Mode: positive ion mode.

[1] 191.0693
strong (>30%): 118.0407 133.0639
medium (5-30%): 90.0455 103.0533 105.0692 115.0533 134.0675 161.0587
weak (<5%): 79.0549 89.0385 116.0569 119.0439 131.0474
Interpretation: The ion is C11H11O3+. It comes off at 4.4 min.
Peaks:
103.0533 C8H7+ (C3H4O3 lost)
105.0692 C8H9+ (C3H2O3 lost)
115.0533 C9H7+ (C2H4O3 lost)
118.0407 C8H6O+•
133.0639 C9H9O+ (C2H2O2 lost)
161.0587 C10H9O2+ (CH2O lost)

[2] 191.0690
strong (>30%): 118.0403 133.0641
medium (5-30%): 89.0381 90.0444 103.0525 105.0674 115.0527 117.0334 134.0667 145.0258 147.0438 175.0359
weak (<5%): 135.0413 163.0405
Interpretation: The ion is C11H11O3+. It comes off at 4.5 min.
Peaks:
89.0381 C7H5+ (C4H6O3 lost)
103.0525 C8H7+ (C3H4O3 lost)
115.0527 C9H7+ (C2H4O3 lost)
117.0334 C8H5O+ (C3H6O2 lost)
118.0403 C8H6O+•
133.0641 C9H9O+ (C2H2O2 lost)
147.0438 C9H7O2+ (C2H4O lost)
Possible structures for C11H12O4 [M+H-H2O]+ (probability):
3-(3-Methoxy-4,5-methylenedioxyphenyl)-2-propen-1-ol, COc1cc(C=CCO)cc2c1OCO2: 40%
1-(6-methoxy-1,3-benzodioxol-5-yl)cyclopropan-1-ol, COc1cc2c(cc1C1(O)CC1)OCO2: 3%
none of these: 57%

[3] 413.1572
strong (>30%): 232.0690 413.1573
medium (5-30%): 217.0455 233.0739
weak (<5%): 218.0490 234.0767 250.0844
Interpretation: No confident match or formula. It comes off at 4.9 min.

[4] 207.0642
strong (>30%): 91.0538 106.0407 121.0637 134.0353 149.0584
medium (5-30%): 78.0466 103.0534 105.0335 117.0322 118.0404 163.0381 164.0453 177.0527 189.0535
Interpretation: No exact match. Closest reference: Sinapaldehyde, COc1cc(C=CC=O)cc(OC)c1O ([M+H]+ 209.0808), shifted by -2.0157 (-H2). Likely C11H10O4, observed as [M+H]+. The scaffold is a hypothesis. It comes off at 4.9 min.
Peaks:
91.0538 C7H7+ (C4H4O4 lost)
103.0534 C8H7+ (C3H4O4 lost)
105.0335 C7H5O+ (C4H6O3 lost)
106.0407 C7H6O+•
117.0322 C8H5O+ (C3H6O3 lost)
118.0404 C8H6O+•
121.0637 C8H9O+ (C3H2O3 lost)
134.0353 C8H6O2+•
149.0584 C9H9O2+ (C2H2O2 lost)
163.0381 C9H7O3+ (C2H4O lost)
164.0453 C9H8O3+•
177.0527 C10H9O3+ (CH2O lost)
189.0535 C11H9O3+ (H2O lost)

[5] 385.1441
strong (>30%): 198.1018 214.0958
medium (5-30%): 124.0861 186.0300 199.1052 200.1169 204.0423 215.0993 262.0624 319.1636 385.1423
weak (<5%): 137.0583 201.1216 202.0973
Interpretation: C18H21N6O2S+; most likely C18H20N6O2S as [M+H]+. No structure assigned. Class: Benzene and substituted derivatives. It comes off at 4.9 min.
Peaks:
124.0861 C6H10N3+
200.1169 C12H14N3+ (C6H7N3O2S lost)
214.0958 C12H12N3O+ (C6H9N3OS lost)
262.0624 C12H12N3O2S+ (C6H9N3 lost)
319.1636 C18H19N6+ (H2O2S lost)
385.1423 C18H21N6O2S+ precursor
Possible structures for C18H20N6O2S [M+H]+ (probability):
Cc1cc(C)nc(Nc2ccc(S(=O)(=O)Nc3nc(C)cc(C)n3)cc2)n1 (in silico): 23%
none of these: 77%

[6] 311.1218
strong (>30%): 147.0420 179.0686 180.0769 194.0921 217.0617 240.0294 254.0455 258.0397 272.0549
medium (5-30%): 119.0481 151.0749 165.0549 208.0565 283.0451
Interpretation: Not annotated. It comes off at 5.1 min.

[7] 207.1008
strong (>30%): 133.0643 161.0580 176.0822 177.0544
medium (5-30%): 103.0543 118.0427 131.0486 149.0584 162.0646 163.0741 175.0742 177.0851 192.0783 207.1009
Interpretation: Level 3: related to the [M+H-H2O]+ ion of 3,4,5-Trimethoxycinnamic acid, COc1cc(C=CC(=O)O)cc(OC)c1OC, with +H2 -O (-13.9793 Da). Ion formula C12H15O3+. The link is tentative. It comes off at 5.2 min.
Peaks:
103.0543 C8H7+ (C4H8O3 lost)
131.0486 C9H7O+ (C3H8O2 lost)
133.0643 C9H9O+ (C3H6O2 lost)
149.0584 C9H9O2+ (C3H6O lost)
161.0580 C10H9O2+ (C2H6O lost)
163.0741 C10H11O2+ (C2H4O lost)
175.0742 C11H11O2+ (CH4O lost)
176.0822 C11H12O2+•
177.0544 C10H9O3+ (C2H6 lost)
192.0783 C11H12O3+•
207.1009 C12H15O3+ precursor

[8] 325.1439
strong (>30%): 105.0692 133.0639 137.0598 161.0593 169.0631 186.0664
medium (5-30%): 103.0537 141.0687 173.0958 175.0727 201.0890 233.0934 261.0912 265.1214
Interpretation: The ion is C20H21O4+. It comes off at 5.3 min.
Peaks:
103.0537 C8H7+
105.0692 C8H9+
133.0639 C9H9O+ (C11H12O3 lost)
137.0598 C8H9O2+ (C12H12O2 lost)
141.0687 C11H9+ (C9H12O4 lost)
161.0593 C10H9O2+ (C10H12O2 lost)
169.0631 C12H9O+ (C8H12O3 lost)
173.0958 C12H13O+ (C8H8O3 lost)
186.0664 C12H10O2+•
201.0890 C13H13O2+ (C7H8O2 lost)
233.0934 C17H13O+ (C3H8O3 lost)
261.0912 C18H13O2+ (C2H8O2 lost)
265.1214 C18H17O2+ (C2H4O2 lost)

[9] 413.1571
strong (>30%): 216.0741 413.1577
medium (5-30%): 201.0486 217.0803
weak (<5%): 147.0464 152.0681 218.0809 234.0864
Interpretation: C21H26NaO7+; most likely C21H26O7 as [M+Na]+. No structure assigned. It comes off at 5.5 min.
Peaks:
216.0741 C11H13NaO3+•
413.1577 C21H26NaO7+ precursor
Possible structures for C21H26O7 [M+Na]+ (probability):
C=CCc1cc(OC)c(OC(CO)C(O)c2ccc(O)c(OC)c2)c(OC)c1 (in silico): 7%
C=CCc1cc(OC)c(OC(C)C(O)c2cc(O)c(O)c(OC)c2)c(OC)c1 (in silico): 6%
none of these: 87%

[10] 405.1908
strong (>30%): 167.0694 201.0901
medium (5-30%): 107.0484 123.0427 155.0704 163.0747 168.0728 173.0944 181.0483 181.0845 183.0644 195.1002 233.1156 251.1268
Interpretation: C22H28O7, seen as [M+H]+. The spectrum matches Fragransin B2, COc1cc(C2OC(c3cc(OC)c(O)c(OC)c3)C(C)C2C)cc(OC)c1O (MSI level 2). It comes off at 5.6 min.
Peaks:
107.0484 C7H7O+
123.0427 C7H7O2+
155.0704 C8H11O3+ (*c1cc(OC)c(O)c(OC)c1)
163.0747 C10H11O2+
167.0694 C9H11O3+
173.0944 C12H13O+
181.0483 C9H9O4+
181.0845 C10H13O3+
183.0644 C9H11O4+
195.1002 C11H15O3+
201.0901 C13H13O2+
233.1156 C14H17O3+ (C8H12O4 lost)
251.1268 C14H19O4+ (*C1OC(c2cc(OC)c(O)c(OC)c2)C(C)C1C)

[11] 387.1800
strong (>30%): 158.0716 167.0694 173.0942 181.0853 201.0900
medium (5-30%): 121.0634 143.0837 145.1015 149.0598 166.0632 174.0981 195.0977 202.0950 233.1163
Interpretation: Neutral formula C22H28O7 ([M+H-H2O]+); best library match Fragransin B2, SMILES COc1cc(C2OC(c3cc(OC)c(O)c(OC)c3)C(C)C2C)cc(OC)c1O. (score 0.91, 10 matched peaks). It comes off at 5.6 min.
Peaks:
121.0634 C8H9O+
145.1015 C11H13+
158.0716 C11H10O+•
167.0694 C9H11O3+
173.0942 C12H13O+
181.0853 C10H13O3+
201.0900 C13H13O2+ (C9H14O4 lost)
233.1163 C14H17O3+ (C8H10O3 lost)

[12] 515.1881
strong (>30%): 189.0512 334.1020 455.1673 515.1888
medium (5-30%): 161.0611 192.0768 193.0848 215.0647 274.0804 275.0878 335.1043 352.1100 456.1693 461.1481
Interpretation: Not annotated. It comes off at 5.7 min.

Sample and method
Source given for the study: food metagenome
MS platform: maXis
Study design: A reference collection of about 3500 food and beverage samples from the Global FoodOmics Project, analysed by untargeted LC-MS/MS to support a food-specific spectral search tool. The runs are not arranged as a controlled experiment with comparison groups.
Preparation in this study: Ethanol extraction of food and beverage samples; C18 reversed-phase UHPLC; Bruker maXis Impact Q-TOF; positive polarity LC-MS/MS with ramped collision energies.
Extract: ethanol
Material: food and beverage
Method: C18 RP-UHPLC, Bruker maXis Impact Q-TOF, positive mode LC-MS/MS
Title: Global Foodomics dataset 3500
Keywords: food
